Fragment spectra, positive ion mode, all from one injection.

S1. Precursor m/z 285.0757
{173.0591, 124} "C11H9O2+", {201.0540, 1000} "C12H9O3+", {227.0334, 54} "C13H7O4+", {243.0644, 102} "C14H11O4+",
{267.0629, 52} "C16H11O4+", {285.0742, 108} "C16H13O5+ (precursor)"
ID: The ion is C16H13O5+. Elutes at 24.3 min.

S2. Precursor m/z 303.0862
{68.9978, 19}, {110.0595, 18}, {111.0077, 125} "C5H3O3+", {130.0651, 21},
{173.0590, 15}, {175.0747, 257} "C11H11O2+", {177.0539, 37}, {187.0750, 186} "C12H11O2+",
{194.0064, 16}, {199.0741, 16}, {201.0540, 45} "C12H9O3+", {215.0695, 1000} "C13H11O3+",
{217.0854, 18}, {239.0699, 18}, {241.0421, 29}, {243.0646, 120} "C14H11O4+",
{257.0916, 26}, {261.0750, 661} "C14H13O5+", {266.1002, 16}, {267.0651, 31},
{285.0750, 77} "C16H13O5+", {303.0850, 53} "C16H15O6+ (precursor)"
ID: Likely formula C16H14O6 ([M+H]+, ion C16H15O6+). Elutes at 24.3 min.

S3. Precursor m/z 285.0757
{173.0589, 121} "C11H9O2+", {199.0755, 15}, {201.0540, 1000} "C12H9O3+", {227.0335, 49} "C13H7O4+",
{243.0646, 94} "C14H11O4+", {267.0641, 55} "C16H11O4+", {285.0745, 118} "C16H13O5+ (precursor)"
ID: The ion is C16H13O5+. Elutes at 24.3 min.

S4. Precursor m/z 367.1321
{69.0342, 521} "C4H5O+", {84.0448, 45} "C4H6NO+", {88.0396, 67} "C3H6NO2+", {91.8778, 68},
{112.0393, 74} "C5H6NO2+", {130.0494, 245} "C5H8NO3+", {150.0376, 46} "C8H8NS+", {152.0527, 232} "C8H10NS+",
{162.0211, 74} "C5H8NO3S+", {168.0471, 773} "C8H10NOS+", {170.0630, 166} "C8H12NOS+", {194.0627, 556} "C10H12NOS+",
{204.0994, 74}, {206.1171, 71} "C12H16NO2+", {211.0893, 135} "C10H15N2OS+", {221.0733, 168} "C11H13N2OS+",
{222.0576, 669} "C11H12NO2S+", {236.0732, 85} "C12H14NO2S+", {238.0888, 270} "C12H16NO2S+", {239.0840, 1000} "C11H15N2O2S+",
{239.1069, 76}, {281.0944, 120} "C13H17N2O3S+"
ID: Likely formula C17H22N2O5S ([M+H]+, ion C17H23N2O5S+). Class: Carboxylic acids and derivatives. Elutes at 24.3 min.

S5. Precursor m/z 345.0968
{68.9977, 89} "C3HO2+", {91.8852, 51}, {111.0077, 801} "C5H3O3+", {163.1059, 41},
{175.0748, 822} "C11H11O2+", {177.0541, 168} "C10H9O3+", {199.0752, 59} "C13H11O2+", {213.0895, 73} "C14H13O2+",
{216.0460, 53}, {217.0853, 1000} "C13H13O3+", {241.0850, 666} "C15H13O3+", {243.0643, 420} "C14H11O4+",
{254.2335, 42}, {267.0646, 299} "C16H11O4+", {285.0745, 391} "C16H13O5+", {309.0746, 119} "C18H13O5+",
{310.9700, 47}, {327.0929, 51}
ID: Likely formula C18H16O7 ([M+H]+, ion C18H17O7+). Elutes at 24.3 min.
Structure candidates for C18H16O7 [M+H]+, most likely first: Huanglongmycin C, CC(=O)CC1(O)CC(=O)c2c(Cc3cc(O)cc(=O)o3)cccc2O1: 0.12; CC(=O)CC1(O)CC(=O)c2c(O)cccc2C1c1cc(O)cc(=O)o1 (in silico): 0.03; none of these: 0.85

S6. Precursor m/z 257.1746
{55.0550, 100} "C4H7+", {67.0548, 197} "C5H7+", {69.0706, 264} "C5H9+", {81.0703, 448} "C6H9+",
{83.0496, 150} "C5H7O+", {93.0702, 100} "C7H9+", {95.0858, 244} "C7H11+", {107.0853, 144} "C8H11+",
{113.0595, 98} "C6H9O2+", {121.1008, 173} "C9H13+", {123.1167, 1000} "C9H15+", {127.0387, 280} "C6H7O3+",
{145.1008, 132} "C11H13+", {147.1164, 135} "C11H15+", {155.1056, 121} "C9H15O2+", {171.1008, 113} "C9H15O3+",
{183.1012, 179} "C10H15O3+", {185.1318, 85} "C14H17+", {203.1431, 95} "C14H19O+", {221.1527, 674} "C14H21O2+",
{229.0605, 102}, {239.1627, 173} "C14H23O3+"
ID: Likely formula C14H24O4 ([M+H]+, ion C14H25O4+). Elutes at 24.3 min.

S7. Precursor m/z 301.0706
{63.0666, 23}, {91.8834, 51}, {100.0760, 36}, {189.0531, 51} "C11H9O3+",
{191.0691, 134}, {217.0487, 923} "C12H9O4+", {259.0592, 1000} "C14H11O5+", {283.0594, 57} "C16H11O5+",
{301.0694, 286} "C16H13O6+ (precursor)"
ID: The ion is C16H13O6+. Elutes at 24.3 min.

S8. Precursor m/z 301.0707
{91.8838, 25}, {105.1066, 20}, {143.1646, 22}, {189.0538, 45} "C11H9O3+",
{191.0694, 119}, {194.9847, 21}, {199.8966, 25}, {217.0488, 833} "C12H9O4+",
{243.0294, 34}, {259.0592, 1000} "C14H11O5+", {283.0598, 63} "C16H11O5+", {301.0692, 233} "C16H13O6+ (precursor)"
ID: The ion is C16H13O6+. Elutes at 24.3 min.

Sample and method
Organism or sample type: Streptomyces coelicolor
Instrument: Diones UltiMate 3000
Preparation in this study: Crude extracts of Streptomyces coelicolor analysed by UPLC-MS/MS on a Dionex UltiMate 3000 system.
Data set: Streptomyces data August 2019
MassIVE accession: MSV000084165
